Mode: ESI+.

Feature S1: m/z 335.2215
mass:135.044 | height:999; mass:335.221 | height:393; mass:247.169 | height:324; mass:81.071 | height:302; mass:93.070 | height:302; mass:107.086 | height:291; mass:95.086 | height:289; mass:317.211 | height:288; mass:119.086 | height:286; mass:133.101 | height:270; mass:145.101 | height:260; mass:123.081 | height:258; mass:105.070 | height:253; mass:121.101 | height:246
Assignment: The ion is C20H31O4+. Observed at 603 s.
Peak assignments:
81.071: C6H9+
93.070: C7H9+
95.086: C7H11+
105.070: C8H9+
107.086: C8H11+
119.086: C9H11+
135.044: C8H7O2+
247.169: C16H23O2+ (loss of C4H8O2)
317.211: C20H29O3+ (loss of H2O)
335.221: precursor

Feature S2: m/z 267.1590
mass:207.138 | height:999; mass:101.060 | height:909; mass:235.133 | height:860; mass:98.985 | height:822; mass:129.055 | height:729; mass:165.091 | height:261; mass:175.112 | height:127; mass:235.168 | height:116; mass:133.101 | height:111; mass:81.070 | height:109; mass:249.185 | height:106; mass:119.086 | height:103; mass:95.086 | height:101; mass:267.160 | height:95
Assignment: The ion is C15H23O4+. Observed at 606 s.
Peak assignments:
81.070: C6H9+ (loss of C9H14O4)
95.086: C7H11+ (loss of C8H12O4)
101.060: C5H9O2+ (loss of C10H14O2)
119.086: C9H11+ (loss of C6H12O4)
129.055: C6H9O3+ (loss of C9H14O)
165.091: C10H13O2+ (loss of C5H10O2)
175.112: C12H15O+ (loss of C3H8O3)
207.138: C13H19O2+ (loss of C2H4O2)
235.133: C14H19O3+ (loss of CH4O)
267.160: precursor

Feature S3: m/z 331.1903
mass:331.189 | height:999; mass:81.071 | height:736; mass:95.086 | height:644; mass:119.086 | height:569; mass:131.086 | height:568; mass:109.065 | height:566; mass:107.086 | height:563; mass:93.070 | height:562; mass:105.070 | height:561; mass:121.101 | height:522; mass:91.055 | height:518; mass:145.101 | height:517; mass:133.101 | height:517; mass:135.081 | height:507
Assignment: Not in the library, but it fragments like 4-Androsten-11beta-ol-3,17-dione (CC12CC(O)C3C(CCC4=CC(=O)CCC43C)C1CCC2=O) offset by +27.9949 = +CO. So [M+H]+ of C20H26O4. The formula is firmer than the structure. Observed at 607 s.
Peak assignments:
81.071: C6H9+
91.055: C7H7+
93.070: C7H9+
95.086: C7H11+
105.070: C8H9+
107.086: C8H11+
109.065: C7H9O+
119.086: C9H11+
331.189: precursor

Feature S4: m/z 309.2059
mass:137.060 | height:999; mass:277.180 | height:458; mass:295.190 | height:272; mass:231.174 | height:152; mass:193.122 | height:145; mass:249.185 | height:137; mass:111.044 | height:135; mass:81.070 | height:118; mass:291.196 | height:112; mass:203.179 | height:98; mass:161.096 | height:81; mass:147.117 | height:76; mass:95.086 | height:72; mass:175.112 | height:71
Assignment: The ion is C18H29O4+. Observed at 607 s.
Peak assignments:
81.070: C6H9+
95.086: C7H11+
111.044: C6H7O2+ (loss of C12H22O2)
137.060: C8H9O2+ (loss of C10H20O2)
147.117: C11H15+ (loss of C7H14O4)
161.096: C11H13O+ (loss of C7H16O3)
175.112: C12H15O+ (loss of C6H14O3)
193.122: C12H17O2+ (loss of C6H12O2)
203.179: C15H23+ (loss of C3H6O4)
231.174: C16H23O+ (loss of C2H6O3)
249.185: C16H25O2+ (loss of C2H4O2)
277.180: C17H25O3+ (loss of CH4O)
291.196: C18H27O3+ (loss of H2O)
295.190: C17H27O4+ (loss of CH2)

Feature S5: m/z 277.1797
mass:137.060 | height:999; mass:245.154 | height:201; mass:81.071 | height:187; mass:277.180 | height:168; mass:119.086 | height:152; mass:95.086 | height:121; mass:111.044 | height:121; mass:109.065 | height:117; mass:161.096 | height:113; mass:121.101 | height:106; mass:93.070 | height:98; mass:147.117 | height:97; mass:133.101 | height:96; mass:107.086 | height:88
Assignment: The ion is C17H25O3+. Observed at 607 s.
Peak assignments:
81.071: C6H9+ (loss of C11H16O3)
93.070: C7H9+ (loss of C10H16O3)
95.086: C7H11+ (loss of C10H14O3)
107.086: C8H11+ (loss of C9H14O3)
109.065: C7H9O+ (loss of C10H16O2)
111.044: C6H7O2+ (loss of C11H18O)
119.086: C9H11+ (loss of C8H14O3)
137.060: C8H9O2+ (loss of C9H16O)
147.117: C11H15+ (loss of C6H10O3)
161.096: C11H13O+ (loss of C6H12O2)
245.154: C16H21O2+ (loss of CH4O)
277.180: precursor

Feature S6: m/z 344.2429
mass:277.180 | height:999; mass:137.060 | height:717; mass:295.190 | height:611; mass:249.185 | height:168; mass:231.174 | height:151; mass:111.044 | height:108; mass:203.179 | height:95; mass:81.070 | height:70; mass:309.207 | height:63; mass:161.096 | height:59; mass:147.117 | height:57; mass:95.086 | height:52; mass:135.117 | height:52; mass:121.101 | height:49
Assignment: The ion is C18H34NO5+. Observed at 608 s.
Peak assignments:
81.070: C6H9+
95.086: C7H11+
111.044: C6H7O2+
135.117: C10H15+
137.060: C8H9O2+
147.117: C11H15+ (loss of C7H19NO5)
161.096: C11H13O+ (loss of C7H21NO4)
203.179: C15H23+ (loss of C3H11NO5)
231.174: C16H23O+ (loss of C2H11NO4)
249.185: C16H25O2+ (loss of C2H9NO3)
277.180: C17H25O3+ (loss of CH9NO2)
295.190: C17H27O4+ (loss of CH7NO)
309.207: C18H29O4+ (loss of H2O + NH3)

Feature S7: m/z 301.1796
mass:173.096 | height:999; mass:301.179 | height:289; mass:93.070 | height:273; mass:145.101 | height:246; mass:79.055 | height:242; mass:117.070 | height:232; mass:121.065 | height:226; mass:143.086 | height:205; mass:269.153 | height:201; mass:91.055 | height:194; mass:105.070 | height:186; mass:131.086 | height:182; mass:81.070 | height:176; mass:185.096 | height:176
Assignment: The ion is C19H25O3+. Observed at 608 s.
Peak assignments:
79.055: C6H7+
81.070: C6H9+
91.055: C7H7+
93.070: C7H9+
105.070: C8H9+ (loss of C11H16O3)
117.070: C9H9+ (loss of C10H16O3)
121.065: C8H9O+ (loss of C11H16O2)
143.086: C11H11+ (loss of C8H14O3)
173.096: C12H13O+ (loss of C7H12O2)
185.096: C13H13O+ (loss of C6H12O2)
269.153: C18H21O2+ (loss of CH4O)
301.179: precursor

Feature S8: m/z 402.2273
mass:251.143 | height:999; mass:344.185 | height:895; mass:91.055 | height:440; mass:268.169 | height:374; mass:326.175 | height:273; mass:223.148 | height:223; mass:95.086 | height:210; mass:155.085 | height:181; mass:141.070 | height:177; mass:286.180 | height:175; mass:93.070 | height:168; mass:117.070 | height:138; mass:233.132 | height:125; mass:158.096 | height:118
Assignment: The ion is C23H32NO5+. Observed at 609 s.
Peak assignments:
91.055: C7H7+
93.070: C7H9+
95.086: C7H11+
117.070: C9H9+
141.070: C11H9+
155.085: C12H11+
158.096: C11H12N+
223.148: C17H19+ (loss of C6H13NO5)
251.143: C18H19O+ (loss of C5H13NO4)
268.169: C18H22NO+ (loss of C5H10O4)
286.180: C18H24NO2+ (loss of C5H8O3)
326.175: C20H24NO3+ (loss of C3H8O2)
344.185: C20H26NO4+ (loss of C3H6O)

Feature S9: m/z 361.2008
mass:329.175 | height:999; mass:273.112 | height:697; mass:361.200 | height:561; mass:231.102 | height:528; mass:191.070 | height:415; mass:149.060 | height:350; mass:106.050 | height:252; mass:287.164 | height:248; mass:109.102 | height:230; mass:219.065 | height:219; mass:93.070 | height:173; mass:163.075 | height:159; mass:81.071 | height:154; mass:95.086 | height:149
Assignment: The ion is C21H29O5+. Observed at 611 s.
Peak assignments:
81.071: C6H9+
93.070: C7H9+
95.086: C7H11+
109.102: C8H13+
149.060: C9H9O2+
163.075: C10H11O2+ (loss of C11H18O3)
191.070: C11H11O3+ (loss of C10H18O2)
219.065: C12H11O4+ (loss of C9H18O)
231.102: C14H15O3+ (loss of C7H14O2)
273.112: C16H17O4+ (loss of C5H12O)
287.164: C18H23O3+ (loss of C3H6O2)
329.175: C20H25O4+ (loss of CH4O)
361.200: precursor

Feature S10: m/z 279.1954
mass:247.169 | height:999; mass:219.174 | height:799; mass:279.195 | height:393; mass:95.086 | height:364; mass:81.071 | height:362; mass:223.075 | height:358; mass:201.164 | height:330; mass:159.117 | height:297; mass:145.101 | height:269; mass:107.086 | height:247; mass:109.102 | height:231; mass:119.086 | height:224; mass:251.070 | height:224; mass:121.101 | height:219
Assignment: The ion is C17H27O3+. Observed at 613 s.
Peak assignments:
81.071: C6H9+ (loss of C11H18O3)
95.086: C7H11+ (loss of C10H16O3)
107.086: C8H11+ (loss of C9H16O3)
109.102: C8H13+ (loss of C9H14O3)
119.086: C9H11+ (loss of C8H16O3)
159.117: C12H15+ (loss of C5H12O3)
201.164: C15H21+ (loss of C2H6O3)
219.174: C15H23O+ (loss of C2H4O2)
247.169: C16H23O2+ (loss of CH4O)
279.195: precursor

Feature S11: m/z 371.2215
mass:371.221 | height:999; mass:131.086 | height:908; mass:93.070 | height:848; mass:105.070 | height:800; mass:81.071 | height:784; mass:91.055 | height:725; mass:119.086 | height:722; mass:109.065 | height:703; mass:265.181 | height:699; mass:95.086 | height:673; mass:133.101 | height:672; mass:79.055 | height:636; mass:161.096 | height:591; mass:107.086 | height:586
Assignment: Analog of Canrenoic acid (CC12CCC(=O)C=C1C=CC1C2CCC2(C)C1CCC2(O)CCC(=O)O); mass difference +12.0000, +C. Likely C23H30O4, observed as [M+H]+. Treat the relationship as a lead only. Observed at 613 s.
Peak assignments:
79.055: C6H7+
81.071: C6H9+
91.055: C7H7+
93.070: C7H9+
95.086: C7H11+
105.070: C8H9+
107.086: C8H11+
109.065: C7H9O+
119.086: C9H11+
161.096: C11H13O+
371.221: precursor

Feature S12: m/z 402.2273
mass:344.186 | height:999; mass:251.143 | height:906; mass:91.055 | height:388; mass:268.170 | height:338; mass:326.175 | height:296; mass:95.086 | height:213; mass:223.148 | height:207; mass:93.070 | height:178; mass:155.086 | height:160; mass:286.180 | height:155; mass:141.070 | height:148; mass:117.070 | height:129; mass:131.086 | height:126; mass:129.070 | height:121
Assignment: The ion is C23H32NO5+. Observed at 614 s.
Peak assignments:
91.055: C7H7+
93.070: C7H9+
95.086: C7H11+
117.070: C9H9+
129.070: C10H9+
141.070: C11H9+
155.086: C12H11+
223.148: C17H19+ (loss of C6H13NO5)
251.143: C18H19O+ (loss of C5H13NO4)
268.170: C18H22NO+ (loss of C5H10O4)
286.180: C18H24NO2+ (loss of C5H8O3)
326.175: C20H24NO3+ (loss of C3H8O2)
344.186: C20H26NO4+ (loss of C3H6O)

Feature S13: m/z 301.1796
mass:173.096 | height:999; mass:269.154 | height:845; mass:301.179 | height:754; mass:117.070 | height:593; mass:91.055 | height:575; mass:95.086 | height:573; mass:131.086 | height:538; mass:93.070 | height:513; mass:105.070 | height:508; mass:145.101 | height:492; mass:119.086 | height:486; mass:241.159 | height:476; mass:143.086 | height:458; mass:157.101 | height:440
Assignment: The ion is C19H25O3+. Observed at 614 s.
Peak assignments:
91.055: C7H7+
93.070: C7H9+
95.086: C7H11+
105.070: C8H9+ (loss of C11H16O3)
117.070: C9H9+ (loss of C10H16O3)
119.086: C9H11+ (loss of C10H14O3)
143.086: C11H11+ (loss of C8H14O3)
157.101: C12H13+ (loss of C7H12O3)
173.096: C12H13O+ (loss of C7H12O2)
241.159: C17H21O+ (loss of C2H4O2)
269.154: C18H21O2+ (loss of CH4O)
301.179: precursor

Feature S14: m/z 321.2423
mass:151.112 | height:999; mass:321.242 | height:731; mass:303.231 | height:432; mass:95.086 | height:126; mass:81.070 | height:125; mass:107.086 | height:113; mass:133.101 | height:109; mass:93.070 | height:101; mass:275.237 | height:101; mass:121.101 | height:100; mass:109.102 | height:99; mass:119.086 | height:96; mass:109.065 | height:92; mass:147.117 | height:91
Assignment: Ion C20H33O3+, likely [M+H]+ of C20H32O3; structure open. Observed at 615 s.
Possible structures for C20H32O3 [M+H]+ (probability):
11-(3,4-dimethyl-5-propylfuran-2-yl)undec-10-enoic acid, CCCc1oc(C=CCCCCCCCCC(=O)O)c(C)c1C (35%)
6-Oxocativic acid, CC1=CC(=O)C2C(C)(C)CCCC2(C)C1CCC(C)CC(=O)O (16%)
not listed (49%)
Peak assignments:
81.070: C6H9+
93.070: C7H9+
95.086: C7H11+
107.086: C8H11+
109.065: C7H9O+
109.102: C8H13+
119.086: C9H11+
147.117: C11H15+ (loss of C9H18O3)
151.112: C10H15O+ (loss of C10H18O2)
275.237: C19H31O+ (loss of CH2O2)
303.231: C20H31O2+ (loss of H2O)
321.242: precursor

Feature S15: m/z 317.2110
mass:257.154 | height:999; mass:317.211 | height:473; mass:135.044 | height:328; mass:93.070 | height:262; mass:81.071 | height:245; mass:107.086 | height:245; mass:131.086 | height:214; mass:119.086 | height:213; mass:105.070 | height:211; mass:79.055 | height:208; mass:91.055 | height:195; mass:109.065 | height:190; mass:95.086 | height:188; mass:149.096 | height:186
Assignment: Ion C20H29O3+, likely [M+H]+ of C20H28O3; structure open. Observed at 616 s.
Peak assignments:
79.055: C6H7+
81.071: C6H9+
91.055: C7H7+
93.070: C7H9+
95.086: C7H11+
105.070: C8H9+
107.086: C8H11+
109.065: C7H9O+
119.086: C9H11+ (loss of C11H18O3)
135.044: C8H7O2+ (loss of C12H22O)
149.096: C10H13O+ (loss of C10H16O2)
257.154: C17H21O2+ (loss of C3H8O)
317.211: precursor

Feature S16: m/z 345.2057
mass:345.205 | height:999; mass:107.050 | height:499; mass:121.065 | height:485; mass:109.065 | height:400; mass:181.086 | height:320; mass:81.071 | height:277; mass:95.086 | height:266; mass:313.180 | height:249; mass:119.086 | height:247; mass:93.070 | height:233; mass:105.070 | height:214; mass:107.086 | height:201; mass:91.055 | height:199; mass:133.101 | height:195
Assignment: Level 3: related to the [M+H]+ ion of Gestodene, C#CC1(O)C=CC2C3CCC4=CC(=O)CCC4C3CCC21CC, with +H2O2 (+34.0055 Da). So [M+H]+ of C21H28O4. The link is tentative. Observed at 616 s.
Peak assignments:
81.071: C6H9+
91.055: C7H7+
93.070: C7H9+
95.086: C7H11+
105.070: C8H9+
107.050: C7H7O+
107.086: C8H11+
109.065: C7H9O+
119.086: C9H11+
121.065: C8H9O+
181.086: C10H13O3+ (loss of C11H16O)
345.205: precursor

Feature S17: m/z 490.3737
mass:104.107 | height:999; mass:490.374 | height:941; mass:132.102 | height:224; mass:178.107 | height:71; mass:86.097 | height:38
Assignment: The ion is C26H52NO7+. Observed at 617 s.
Peak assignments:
104.107: C5H14NO+
132.102: C6H14NO2+
178.107: C7H16NO4+
490.374: precursor

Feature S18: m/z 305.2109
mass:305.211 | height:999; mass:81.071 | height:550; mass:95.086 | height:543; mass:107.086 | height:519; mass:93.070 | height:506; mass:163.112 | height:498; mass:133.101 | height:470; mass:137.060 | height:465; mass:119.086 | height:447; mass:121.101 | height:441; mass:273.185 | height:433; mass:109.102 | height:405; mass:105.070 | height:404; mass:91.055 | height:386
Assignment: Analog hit: FA 18:4+1O | CCC=CCC1C(=O)C=CC1CCCCCCCC(=O)O | [M+H-H2O]+ | delta +30.0106 | +CH2O. Ion formula C19H29O3+. The link is tentative. Observed at 618 s.
Peak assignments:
81.071: C6H9+
91.055: C7H7+
93.070: C7H9+
95.086: C7H11+
105.070: C8H9+
107.086: C8H11+ (loss of C11H18O3)
109.102: C8H13+ (loss of C11H16O3)
119.086: C9H11+ (loss of C10H18O3)
137.060: C8H9O2+ (loss of C11H20O)
163.112: C11H15O+ (loss of C8H14O2)
305.211: precursor

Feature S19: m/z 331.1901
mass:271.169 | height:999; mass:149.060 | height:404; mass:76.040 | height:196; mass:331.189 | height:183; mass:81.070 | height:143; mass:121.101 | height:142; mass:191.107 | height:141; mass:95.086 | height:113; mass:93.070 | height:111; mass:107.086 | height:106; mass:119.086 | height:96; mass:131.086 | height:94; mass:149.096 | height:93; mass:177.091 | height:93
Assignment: The ion is C20H27O4+. Observed at 618 s.
Peak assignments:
81.070: C6H9+
93.070: C7H9+
95.086: C7H11+
107.086: C8H11+
119.086: C9H11+
149.060: C9H9O2+ (loss of C11H18O2)
149.096: C10H13O+ (loss of C10H14O3)
177.091: C11H13O2+ (loss of C9H14O2)
191.107: C12H15O2+ (loss of C8H12O2)
271.169: C18H23O2+ (loss of C2H4O2)
331.189: precursor

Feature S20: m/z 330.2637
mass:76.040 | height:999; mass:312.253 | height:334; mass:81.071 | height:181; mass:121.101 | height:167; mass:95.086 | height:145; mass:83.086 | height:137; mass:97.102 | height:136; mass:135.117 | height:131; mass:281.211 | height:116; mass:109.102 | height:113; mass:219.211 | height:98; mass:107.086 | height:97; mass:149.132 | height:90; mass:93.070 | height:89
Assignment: 3-hydroxyhexadecanoyl glycine, C18H35NO4, [M+H]+, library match (level 2). SMILES CCCCCCCCCCCCCC(O)CC(=O)NCC(=O)O The spectrum does not place double bonds or branches. Compound class: Organic acids and derivatives / Carboxylic acids and derivatives. Observed at 619 s.
Peak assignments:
76.040: C2H6NO2+
81.071: C6H9+
83.086: C6H11+
93.070: C7H9+
95.086: C7H11+
97.102: C7H13+
107.086: C8H11+
109.102: C8H13+
135.117: C10H15+ (loss of C8H21NO4)
149.132: C11H17+ (loss of C7H19NO4)
219.211: C16H27+ (loss of C2H9NO4)
312.253: C18H34NO3+ (loss of H2O)

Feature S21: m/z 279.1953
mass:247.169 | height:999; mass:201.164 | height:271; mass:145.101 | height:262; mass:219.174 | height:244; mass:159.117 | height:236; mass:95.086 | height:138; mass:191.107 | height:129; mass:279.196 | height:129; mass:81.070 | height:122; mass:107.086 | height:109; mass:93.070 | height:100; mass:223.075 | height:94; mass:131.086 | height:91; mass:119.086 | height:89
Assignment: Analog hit: Methyl jasmonate | CCC=CCC1C(=O)CCC1CC(=O)OC | [M+H]+ | delta +54.0470 | +C4H6. That gives C17H26O3 ([M+H]+). The formula is firmer than the structure. Observed at 619 s.
Peak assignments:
81.070: C6H9+ (loss of C11H18O3)
93.070: C7H9+ (loss of C10H18O3)
95.086: C7H11+ (loss of C10H16O3)
107.086: C8H11+ (loss of C9H16O3)
119.086: C9H11+ (loss of C8H16O3)
159.117: C12H15+ (loss of C5H12O3)
191.107: C12H15O2+ (loss of C5H12O)
201.164: C15H21+ (loss of C2H6O3)
219.174: C15H23O+ (loss of C2H4O2)
247.169: C16H23O2+ (loss of CH4O)
279.196: precursor

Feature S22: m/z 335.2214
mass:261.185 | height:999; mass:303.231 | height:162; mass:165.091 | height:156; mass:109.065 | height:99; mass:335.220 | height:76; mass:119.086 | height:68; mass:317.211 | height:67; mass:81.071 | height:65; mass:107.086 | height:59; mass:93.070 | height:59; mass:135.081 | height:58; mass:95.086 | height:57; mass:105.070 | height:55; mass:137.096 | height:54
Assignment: The ion is C20H31O4+. Observed at 620 s.
Peak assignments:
81.071: C6H9+
93.070: C7H9+
95.086: C7H11+
105.070: C8H9+
107.086: C8H11+
109.065: C7H9O+
119.086: C9H11+
137.096: C9H13O+ (loss of C11H18O3)
165.091: C10H13O2+ (loss of C10H18O2)
261.185: C17H25O2+ (loss of C3H6O2)
317.211: C20H29O3+ (loss of H2O)
335.220: precursor

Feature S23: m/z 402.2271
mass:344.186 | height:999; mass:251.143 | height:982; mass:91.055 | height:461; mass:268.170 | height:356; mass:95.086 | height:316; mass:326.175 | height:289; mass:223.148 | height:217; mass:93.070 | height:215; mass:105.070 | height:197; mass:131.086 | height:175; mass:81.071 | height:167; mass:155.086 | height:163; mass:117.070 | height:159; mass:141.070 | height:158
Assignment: The ion is C23H32NO5+. Observed at 620 s.
Peak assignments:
81.071: C6H9+
91.055: C7H7+
93.070: C7H9+
95.086: C7H11+
105.070: C8H9+
117.070: C9H9+
141.070: C11H9+
155.086: C12H11+
223.148: C17H19+ (loss of C6H13NO5)
251.143: C18H19O+ (loss of C5H13NO4)
268.170: C18H22NO+ (loss of C5H10O4)
326.175: C20H24NO3+ (loss of C3H8O2)
344.186: C20H26NO4+ (loss of C3H6O)

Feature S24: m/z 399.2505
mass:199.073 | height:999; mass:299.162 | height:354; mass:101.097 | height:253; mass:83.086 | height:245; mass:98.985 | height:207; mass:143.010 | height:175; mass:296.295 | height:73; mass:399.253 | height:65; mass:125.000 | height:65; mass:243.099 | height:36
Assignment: C18H39O7P, seen as [M+H]+. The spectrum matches Tri(butoxyethyl)phosphate, CCCCOCCOP(=O)(OCCOCCCC)OCCOCCCC (MSI level 2). A positional isomer or stereoisomer could give the same spectrum. Compound class: Organic phosphoric acids and derivatives. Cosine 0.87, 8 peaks. Observed at 621 s.
Peak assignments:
83.086: C6H11+
98.985: H4O4P+
101.097: C6H13O+
125.000: C2H6O4P+
143.010: C2H8O5P+
199.073: C6H16O5P+
243.099: C8H20O6P+ (loss of C10H20O)
299.162: C12H28O6P+ (loss of C6H12O)
399.253: precursor

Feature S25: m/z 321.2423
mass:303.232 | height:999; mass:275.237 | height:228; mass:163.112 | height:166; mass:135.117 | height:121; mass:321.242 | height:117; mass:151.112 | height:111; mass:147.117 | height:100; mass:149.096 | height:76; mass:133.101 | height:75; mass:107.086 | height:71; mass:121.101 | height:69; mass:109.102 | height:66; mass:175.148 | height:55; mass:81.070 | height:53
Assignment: Ion C20H33O3+, likely [M+H]+ of C20H32O3; structure open. Observed at 621 s.
Possible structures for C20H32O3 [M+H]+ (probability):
12,15-Epoxy-13,14-dimethyloctadeca-12,14,16-trienoic acid, CC=Cc1oc(CCCCCCCCCCC(=O)O)c(C)c1C (35%)
6-Oxocativic acid, CC1=CC(=O)C2C(C)(C)CCCC2(C)C1CCC(C)CC(=O)O (6%)
not listed (59%)
Peak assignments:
81.070: C6H9+
107.086: C8H11+
109.102: C8H13+
135.117: C10H15+ (loss of C10H18O3)
147.117: C11H15+ (loss of C9H18O3)
149.096: C10H13O+ (loss of C10H20O2)
151.112: C10H15O+ (loss of C10H18O2)
163.112: C11H15O+ (loss of C9H18O2)
175.148: C13H19+ (loss of C7H14O3)
275.237: C19H31O+ (loss of CH2O2)
303.232: C20H31O2+ (loss of H2O)
321.242: precursor

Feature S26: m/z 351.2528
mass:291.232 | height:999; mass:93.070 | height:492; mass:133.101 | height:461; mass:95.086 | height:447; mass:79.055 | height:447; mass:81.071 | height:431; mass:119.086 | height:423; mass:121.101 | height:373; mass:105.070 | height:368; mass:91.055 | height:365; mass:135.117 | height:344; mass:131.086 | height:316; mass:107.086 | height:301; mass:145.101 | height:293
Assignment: The ion is C21H35O4+. Observed at 621 s.
Peak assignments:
79.055: C6H7+
81.071: C6H9+
91.055: C7H7+
93.070: C7H9+
95.086: C7H11+
105.070: C8H9+
107.086: C8H11+
119.086: C9H11+
135.117: C10H15+
291.232: C19H31O2+ (loss of C2H4O2)

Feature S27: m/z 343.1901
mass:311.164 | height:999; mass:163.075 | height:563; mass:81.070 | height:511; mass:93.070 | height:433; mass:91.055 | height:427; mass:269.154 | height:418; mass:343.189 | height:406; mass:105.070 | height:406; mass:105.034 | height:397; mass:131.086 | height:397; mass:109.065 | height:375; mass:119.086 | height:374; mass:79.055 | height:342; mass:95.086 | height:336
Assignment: Level 3: related to the [M+H]+ ion of Gestodene, C#CC1(O)C=CC2C3CCC4=CC(=O)CCC4C3CCC21CC, with +O2 (+31.9898 Da). Formula C21H26O4, [M+H]+. The link is tentative. Observed at 623 s.
Peak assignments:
79.055: C6H7+
81.070: C6H9+
91.055: C7H7+
93.070: C7H9+
95.086: C7H11+
105.034: C7H5O+
105.070: C8H9+
109.065: C7H9O+
119.086: C9H11+
163.075: C10H11O2+ (loss of C11H16O2)
343.189: precursor

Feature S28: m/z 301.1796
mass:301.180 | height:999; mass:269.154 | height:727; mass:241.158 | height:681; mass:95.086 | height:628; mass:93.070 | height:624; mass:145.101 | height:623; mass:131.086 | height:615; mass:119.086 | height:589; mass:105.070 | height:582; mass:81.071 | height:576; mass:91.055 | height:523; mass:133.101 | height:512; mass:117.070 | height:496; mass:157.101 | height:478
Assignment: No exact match. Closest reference: 4-Androsten-11beta-ol-3,17-dione, CC12CC(O)C3C(CCC4=CC(=O)CCC43C)C1CCC2=O ([M+H]+ 303.1955), shifted by -2.0157 (-H2). Formula C19H24O3, [M+H]+. The scaffold is a hypothesis. Observed at 627 s.
Peak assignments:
81.071: C6H9+
91.055: C7H7+
93.070: C7H9+
95.086: C7H11+
105.070: C8H9+ (loss of C11H16O3)
117.070: C9H9+ (loss of C10H16O3)
119.086: C9H11+ (loss of C10H14O3)
157.101: C12H13+ (loss of C7H12O3)
301.180: precursor

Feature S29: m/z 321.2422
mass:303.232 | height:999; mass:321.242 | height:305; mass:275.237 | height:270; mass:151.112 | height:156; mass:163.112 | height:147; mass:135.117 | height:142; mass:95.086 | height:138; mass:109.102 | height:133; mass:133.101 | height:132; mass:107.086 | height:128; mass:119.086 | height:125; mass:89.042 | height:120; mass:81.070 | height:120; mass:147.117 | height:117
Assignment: Ion C20H33O3+, likely [M+H]+ of C20H32O3; structure open. Observed at 627 s.
Possible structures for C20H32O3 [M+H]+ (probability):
12,15-Epoxy-13,14-dimethyloctadeca-12,14,16-trienoic acid, CC=Cc1oc(CCCCCCCCCCC(=O)O)c(C)c1C (35%)
6-Oxocativic acid, CC1=CC(=O)C2C(C)(C)CCCC2(C)C1CCC(C)CC(=O)O (6%)
not listed (59%)
Peak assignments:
81.070: C6H9+
95.086: C7H11+
107.086: C8H11+
109.102: C8H13+
119.086: C9H11+
135.117: C10H15+ (loss of C10H18O3)
147.117: C11H15+ (loss of C9H18O3)
151.112: C10H15O+ (loss of C10H18O2)
163.112: C11H15O+ (loss of C9H18O2)
275.237: C19H31O+ (loss of CH2O2)
303.232: C20H31O2+ (loss of H2O)
321.242: precursor

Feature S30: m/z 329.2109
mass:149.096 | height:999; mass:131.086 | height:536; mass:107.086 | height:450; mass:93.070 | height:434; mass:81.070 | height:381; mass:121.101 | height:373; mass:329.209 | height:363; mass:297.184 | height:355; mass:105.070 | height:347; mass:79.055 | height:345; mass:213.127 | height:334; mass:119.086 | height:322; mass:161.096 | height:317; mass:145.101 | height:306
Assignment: The ion is C21H29O3+. Observed at 629 s.
Peak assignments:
79.055: C6H7+
81.070: C6H9+
93.070: C7H9+
105.070: C8H9+
107.086: C8H11+
119.086: C9H11+
149.096: C10H13O+ (loss of C11H16O2)
161.096: C11H13O+ (loss of C10H16O2)
213.127: C15H17O+ (loss of C6H12O2)
297.184: C20H25O2+ (loss of CH4O)
329.209: precursor

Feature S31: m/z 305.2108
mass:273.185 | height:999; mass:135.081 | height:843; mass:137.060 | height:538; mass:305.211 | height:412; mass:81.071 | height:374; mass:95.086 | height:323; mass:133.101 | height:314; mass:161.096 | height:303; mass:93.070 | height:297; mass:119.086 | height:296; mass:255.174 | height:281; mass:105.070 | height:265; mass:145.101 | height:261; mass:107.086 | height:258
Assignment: The ion is C19H29O3+. Observed at 630 s.
Peak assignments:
81.071: C6H9+
93.070: C7H9+
95.086: C7H11+
105.070: C8H9+
107.086: C8H11+ (loss of C11H18O3)
119.086: C9H11+ (loss of C10H18O3)
137.060: C8H9O2+ (loss of C11H20O)
161.096: C11H13O+ (loss of C8H16O2)
255.174: C18H23O+ (loss of CH6O2)
273.185: C18H25O2+ (loss of CH4O)
305.211: precursor

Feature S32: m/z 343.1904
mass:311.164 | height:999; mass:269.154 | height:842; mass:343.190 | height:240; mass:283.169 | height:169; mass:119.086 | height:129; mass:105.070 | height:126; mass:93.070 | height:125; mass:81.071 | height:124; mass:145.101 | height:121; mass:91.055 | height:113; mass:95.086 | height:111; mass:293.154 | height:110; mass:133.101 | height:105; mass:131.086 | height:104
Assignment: The ion is C21H27O4+. Observed at 630 s.
Peak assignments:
81.071: C6H9+
91.055: C7H7+
93.070: C7H9+
95.086: C7H11+
105.070: C8H9+
119.086: C9H11+
269.154: C18H21O2+ (loss of C3H6O2)
283.169: C19H23O2+ (loss of C2H4O2)
293.154: C20H21O2+ (loss of CH6O2)
311.164: C20H23O3+ (loss of CH4O)
343.190: precursor

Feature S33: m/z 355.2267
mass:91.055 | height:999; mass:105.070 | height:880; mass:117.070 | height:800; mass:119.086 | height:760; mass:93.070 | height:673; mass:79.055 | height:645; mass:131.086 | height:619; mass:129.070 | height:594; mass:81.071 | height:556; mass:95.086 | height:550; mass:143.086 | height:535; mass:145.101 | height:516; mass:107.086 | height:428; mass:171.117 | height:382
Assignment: The ion is C23H31O3+. Observed at 631 s.
Peak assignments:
79.055: C6H7+
81.071: C6H9+
91.055: C7H7+
93.070: C7H9+
95.086: C7H11+
105.070: C8H9+
107.086: C8H11+
117.070: C9H9+
119.086: C9H11+
129.070: C10H9+
143.086: C11H11+
171.117: C13H15+ (loss of C10H16O3)

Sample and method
Source given for the study: environmental samples
Acquired on: Q Exactive
Preparation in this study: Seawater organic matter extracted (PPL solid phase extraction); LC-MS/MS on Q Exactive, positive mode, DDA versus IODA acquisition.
Sample: method: DDA acquisition, positive mode; material: seawater dissolved organic matter
Title: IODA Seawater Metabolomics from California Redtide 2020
